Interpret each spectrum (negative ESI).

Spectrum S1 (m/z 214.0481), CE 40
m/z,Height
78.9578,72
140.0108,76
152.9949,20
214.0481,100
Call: The ion is C5H13NO6P-. Class: Glycerophospholipids. Confidence 1.00. RT = 1.3 min

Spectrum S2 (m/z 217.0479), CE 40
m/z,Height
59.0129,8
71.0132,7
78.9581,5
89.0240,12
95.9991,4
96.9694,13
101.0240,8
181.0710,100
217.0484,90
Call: Tentative: Mannitol (C6H14O6, [M+Cl]-), OCC(O)C(O)C(O)C(O)CO, or a close isomer. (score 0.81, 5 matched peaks). RT = 1.3 min

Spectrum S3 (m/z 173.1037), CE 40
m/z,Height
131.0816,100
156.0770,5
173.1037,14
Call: Arginine, NC(N)=NCCCC(N)C(=O)O; C6H14N4O2, [M-H]-. No standard was run. Confidence 0.92. RT = 1.2 min.
Structure candidates for C6H14N4O2 [M-H]-, most likely first: Arginine, NC(N)=NCCCC(N)C(=O)O, p=0.92; not listed, p=0.08

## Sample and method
Source: Triticum aestivum
Instrument: Thermo Q Exactive HF-X Orbitrap
Study design: Two high-quality wheat cultivars with different processing quality were compared by untargeted metabolomics of mature grains. The design compares cultivar ZM7698 with ZM22 (the control), with six replicates each, in positive and negative ionisation modes.
Sample metadata: material: grain; extract: 80% methanol; strain: Zhoumai 22; method: negative polarity, C18; chromatography: Reversed phase; Thermo Hypersil GOLD C18 (100 x 2.1mm, 1.9um)
Project: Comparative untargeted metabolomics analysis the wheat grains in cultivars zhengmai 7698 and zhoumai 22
